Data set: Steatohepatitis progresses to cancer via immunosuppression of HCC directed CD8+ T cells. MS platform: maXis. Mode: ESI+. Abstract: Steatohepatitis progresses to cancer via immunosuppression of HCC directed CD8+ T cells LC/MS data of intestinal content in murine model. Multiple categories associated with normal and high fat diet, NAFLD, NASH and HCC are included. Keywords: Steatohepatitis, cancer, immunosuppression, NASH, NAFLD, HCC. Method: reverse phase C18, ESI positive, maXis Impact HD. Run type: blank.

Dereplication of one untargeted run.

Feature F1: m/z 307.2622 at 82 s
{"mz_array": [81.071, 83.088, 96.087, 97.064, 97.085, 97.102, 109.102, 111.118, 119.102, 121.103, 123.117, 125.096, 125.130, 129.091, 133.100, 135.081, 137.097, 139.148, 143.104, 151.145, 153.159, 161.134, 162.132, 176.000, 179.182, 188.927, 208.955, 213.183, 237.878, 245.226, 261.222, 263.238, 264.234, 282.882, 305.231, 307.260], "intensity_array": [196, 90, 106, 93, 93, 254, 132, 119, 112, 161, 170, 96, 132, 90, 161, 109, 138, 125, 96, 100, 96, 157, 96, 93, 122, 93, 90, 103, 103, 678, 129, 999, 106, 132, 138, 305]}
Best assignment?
The ion is C20H35O2+. Confidence 0.93.
Fragment ions: 81.071 = C6H9+; 97.064 = C6H9O+; 97.102 = C7H13+; 109.102 = C8H13+; 111.118 = C8H15+; 121.103 = C9H13+; 123.117 = C9H15+; 125.096 = C8H13O+; 129.091 = C7H13O2+; 133.100 = C10H13+; 135.081 = C9H11O+; 137.097 = C9H13O+; 139.148 = C10H19+; 213.183 = C13H25O2+; 245.226 = C18H29+; 261.222 = C18H29O+; 263.238 = C18H31O+; 307.260 = C20H35O2+ (precursor)

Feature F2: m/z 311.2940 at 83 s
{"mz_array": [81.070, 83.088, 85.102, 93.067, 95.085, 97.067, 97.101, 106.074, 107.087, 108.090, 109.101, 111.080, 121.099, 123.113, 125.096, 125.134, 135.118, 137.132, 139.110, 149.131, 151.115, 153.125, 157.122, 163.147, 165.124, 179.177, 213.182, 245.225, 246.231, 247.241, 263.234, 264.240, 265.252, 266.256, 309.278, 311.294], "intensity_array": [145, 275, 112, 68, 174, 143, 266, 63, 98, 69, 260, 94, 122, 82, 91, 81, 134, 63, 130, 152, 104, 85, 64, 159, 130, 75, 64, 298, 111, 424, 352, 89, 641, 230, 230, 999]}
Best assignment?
Lipid FA 18:1 ethyl ester (C20H38O2, [M+H]+); chains and positions are not fixed. Confidence 0.91.
Fragment ions: 81.070 = C6H9+; 85.102 = C6H13+; 95.085 = C7H11+; 97.101 = C7H13+; 107.087 = C8H11+; 109.101 = C8H13+; 111.080 = C7H11O+; 125.096 = C8H13O+; 125.134 = C9H17+; 135.118 = C10H15+; 137.132 = C10H17+; 139.110 = C9H15O+; 149.131 = C11H17+; 157.122 = C9H17O2+; 163.147 = C12H19+; 179.177 = C13H23+; 245.225 = C18H29+; 247.241 = C18H31+; 265.252 = C18H33O+; 311.294 = C20H39O2+ (precursor)

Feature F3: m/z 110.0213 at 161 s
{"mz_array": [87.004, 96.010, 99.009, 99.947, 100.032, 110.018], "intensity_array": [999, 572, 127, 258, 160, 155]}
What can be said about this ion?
Unassigned.

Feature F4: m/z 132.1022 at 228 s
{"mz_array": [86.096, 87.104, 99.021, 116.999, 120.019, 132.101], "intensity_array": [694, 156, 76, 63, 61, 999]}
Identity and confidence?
Ion C6H14NO2+, likely [M+H]+ of C6H13NO2; structure open. Likely class: Carboxylic acids and derivatives. Confidence 0.97.
Fragment ions: 86.096 = C5H12N+; 132.101 = C6H14NO2+ (precursor)
Possible structures for C6H13NO2 [M+H]+ (probability): 0.26 Leucine, CC(C)CC(N)C(=O)O; 0.05 Isoleucine, CCC(C)C(N)C(=O)O; 0.69 other

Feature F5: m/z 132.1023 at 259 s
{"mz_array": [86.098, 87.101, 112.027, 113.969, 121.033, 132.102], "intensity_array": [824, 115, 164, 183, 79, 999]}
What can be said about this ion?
Ion C6H14NO2+, likely [M+H]+ of C6H13NO2; structure open. Confidence 0.97.
Fragment ions: 86.098 = C5H12N+; 132.102 = C6H14NO2+ (precursor)
Possible structures for C6H13NO2 [M+H]+ (probability): 0.26 Leucine, CC(C)CC(N)C(=O)O; 0.04 Isoleucine, CCC(C)C(N)C(=O)O; 0.70 other

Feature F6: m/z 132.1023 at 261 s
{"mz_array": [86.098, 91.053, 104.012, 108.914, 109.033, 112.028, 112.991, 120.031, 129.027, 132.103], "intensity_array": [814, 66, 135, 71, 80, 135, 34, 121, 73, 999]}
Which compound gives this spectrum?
Ion C6H14NO2+, likely [M+H]+ of C6H13NO2; structure open. Likely class: Carboxylic acids and derivatives. Confidence 0.95.
Fragment ions: 86.098 = C5H12N+; 132.103 = C6H14NO2+ (precursor)
Possible structures for C6H13NO2 [M+H]+ (probability): 0.45 Leucine, CC(C)CC(N)C(=O)O; 0.04 Isoleucine, CCC(C)C(N)C(=O)O; 0.51 other

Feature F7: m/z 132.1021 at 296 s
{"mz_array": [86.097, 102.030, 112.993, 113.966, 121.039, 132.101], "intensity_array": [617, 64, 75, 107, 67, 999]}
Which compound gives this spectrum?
Ion C6H14NO2+, likely [M+H]+ of C6H13NO2; structure open. Likely class: Carboxylic acids and derivatives. Confidence 0.94.
Fragment ions: 86.097 = C5H12N+; 132.101 = C6H14NO2+ (precursor)
Possible structures for C6H13NO2 [M+H]+ (probability): 0.26 Isoleucine, CCC(C)C(N)C(=O)O; 0.05 Leucine, CC(C)CC(N)C(=O)O; 0.69 other

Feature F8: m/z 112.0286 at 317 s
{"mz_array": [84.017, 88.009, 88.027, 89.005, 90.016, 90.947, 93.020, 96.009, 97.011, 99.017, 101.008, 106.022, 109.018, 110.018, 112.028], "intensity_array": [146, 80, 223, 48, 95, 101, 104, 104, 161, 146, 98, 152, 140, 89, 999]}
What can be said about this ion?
Unknown.

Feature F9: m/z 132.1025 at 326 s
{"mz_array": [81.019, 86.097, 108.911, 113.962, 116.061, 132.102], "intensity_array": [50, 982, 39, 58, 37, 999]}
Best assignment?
Ion C6H14NO2+, likely [M+H]+ of C6H13NO2; structure open. Likely class: Carboxylic acids and derivatives. Confidence 0.95.
Fragment ions: 86.097 = C5H12N+; 132.102 = C6H14NO2+ (precursor)
Possible structures for C6H13NO2 [M+H]+ (probability): 0.26 Isoleucine, CCC(C)C(N)C(=O)O; 0.05 Leucine, CC(C)CC(N)C(=O)O; 0.69 other

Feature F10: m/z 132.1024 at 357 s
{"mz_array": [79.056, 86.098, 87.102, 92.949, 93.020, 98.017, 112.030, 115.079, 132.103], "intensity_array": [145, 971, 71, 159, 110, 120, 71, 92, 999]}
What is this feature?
Ion C6H14NO2+, likely [M+H]+ of C6H13NO2; structure open. Likely class: Carboxylic acids and derivatives. Confidence 0.99.
Fragment ions: 86.098 = C5H12N+; 132.103 = C6H14NO2+ (precursor)
Possible structures for C6H13NO2 [M+H]+ (probability): 0.25 Leucine, CC(C)CC(N)C(=O)O; 0.03 (2-amino-3-methylbutan-2-yl) formate, CC(C)C(C)(N)OC=O; 0.03 Isoleucine, CCC(C)C(N)C(=O)O; 0.69 other

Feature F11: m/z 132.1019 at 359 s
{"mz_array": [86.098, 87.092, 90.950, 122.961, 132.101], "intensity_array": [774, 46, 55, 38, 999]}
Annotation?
Ion C6H14NO2+, likely [M+H]+ of C6H13NO2; structure open. Likely class: Carboxylic acids and derivatives. Confidence 0.95.
Fragment ions: 86.098 = C5H12N+; 132.101 = C6H14NO2+ (precursor)
Possible structures for C6H13NO2 [M+H]+ (probability): 0.26 Isoleucine, CCC(C)C(N)C(=O)O; 0.05 Leucine, CC(C)CC(N)C(=O)O; 0.69 other

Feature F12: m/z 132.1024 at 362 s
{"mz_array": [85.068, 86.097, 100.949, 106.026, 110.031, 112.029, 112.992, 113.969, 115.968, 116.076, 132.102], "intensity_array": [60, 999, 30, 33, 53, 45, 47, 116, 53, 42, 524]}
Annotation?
Ion C6H14NO2+, likely [M+H]+ of C6H13NO2; structure open. Confidence 0.99.
Fragment ions: 86.097 = C5H12N+; 132.102 = C6H14NO2+ (precursor)
Possible structures for C6H13NO2 [M+H]+ (probability): 0.15 Isoleucine, CCC(C)C(N)C(=O)O; 0.05 Leucine, CC(C)CC(N)C(=O)O; 0.80 other

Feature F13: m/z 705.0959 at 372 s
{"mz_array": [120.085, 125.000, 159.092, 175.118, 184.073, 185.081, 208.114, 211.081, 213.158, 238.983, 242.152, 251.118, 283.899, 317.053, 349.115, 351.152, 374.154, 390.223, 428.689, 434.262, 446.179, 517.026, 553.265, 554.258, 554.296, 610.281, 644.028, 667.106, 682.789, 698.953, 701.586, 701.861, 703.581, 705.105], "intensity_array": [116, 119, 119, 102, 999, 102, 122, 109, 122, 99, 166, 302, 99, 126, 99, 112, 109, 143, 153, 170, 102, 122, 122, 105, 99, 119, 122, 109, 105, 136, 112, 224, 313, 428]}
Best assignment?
No confident match or formula.

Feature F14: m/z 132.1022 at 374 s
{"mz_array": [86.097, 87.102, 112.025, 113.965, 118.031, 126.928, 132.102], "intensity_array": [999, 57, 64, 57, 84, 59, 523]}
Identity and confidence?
Ion C6H14NO2+, likely [M+H]+ of C6H13NO2; structure open. Confidence 0.98.
Fragment ions: 86.097 = C5H12N+; 132.102 = C6H14NO2+ (precursor)
Possible structures for C6H13NO2 [M+H]+ (probability): 0.45 Leucine, CC(C)CC(N)C(=O)O; 0.09 Isoleucine, CCC(C)C(N)C(=O)O; 0.46 other

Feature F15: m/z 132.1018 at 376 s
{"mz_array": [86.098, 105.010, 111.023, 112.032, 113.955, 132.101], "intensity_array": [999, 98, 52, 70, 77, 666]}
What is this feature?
Ion C6H14NO2+, likely [M+H]+ of C6H13NO2; structure open. Likely class: Carboxylic acids and derivatives. Confidence 0.95.
Fragment ions: 86.098 = C5H12N+; 132.101 = C6H14NO2+ (precursor)
Possible structures for C6H13NO2 [M+H]+ (probability): 0.26 Isoleucine, CCC(C)C(N)C(=O)O; 0.05 Leucine, CC(C)CC(N)C(=O)O; 0.69 other

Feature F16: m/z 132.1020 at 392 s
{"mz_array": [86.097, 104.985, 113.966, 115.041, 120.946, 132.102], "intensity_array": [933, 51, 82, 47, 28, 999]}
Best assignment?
Ion C6H14NO2+, likely [M+H]+ of C6H13NO2; structure open. Likely class: Carboxylic acids and derivatives. Confidence 0.92.
Fragment ions: 86.097 = C5H12N+; 132.102 = C6H14NO2+ (precursor)
Possible structures for C6H13NO2 [M+H]+ (probability): 0.26 Isoleucine, CCC(C)C(N)C(=O)O; 0.05 Leucine, CC(C)CC(N)C(=O)O; 0.69 other

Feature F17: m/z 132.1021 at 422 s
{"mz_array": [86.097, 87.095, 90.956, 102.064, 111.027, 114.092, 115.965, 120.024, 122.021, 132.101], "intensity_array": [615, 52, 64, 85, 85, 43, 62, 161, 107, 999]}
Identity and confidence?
Ion C6H14NO2+, likely [M+H]+ of C6H13NO2; structure open. Confidence 0.99.
Fragment ions: 86.097 = C5H12N+; 114.092 = C6H12NO+; 132.101 = C6H14NO2+ (precursor)
Possible structures for C6H13NO2 [M+H]+ (probability): 0.26 Isoleucine, CCC(C)C(N)C(=O)O; 0.74 other

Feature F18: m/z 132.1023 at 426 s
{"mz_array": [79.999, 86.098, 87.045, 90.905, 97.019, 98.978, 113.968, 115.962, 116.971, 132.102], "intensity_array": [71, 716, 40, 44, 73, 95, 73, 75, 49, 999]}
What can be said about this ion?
Ion C6H14NO2+, likely [M+H]+ of C6H13NO2; structure open. Likely class: Carboxylic acids and derivatives. Confidence 0.94.
Fragment ions: 86.098 = C5H12N+; 87.045 = C4H7O2+; 132.102 = C6H14NO2+ (precursor)
Possible structures for C6H13NO2 [M+H]+ (probability): 0.50 Leucine, CC(C)CC(N)C(=O)O; 0.07 Isoleucine, CCC(C)C(N)C(=O)O; 0.43 other
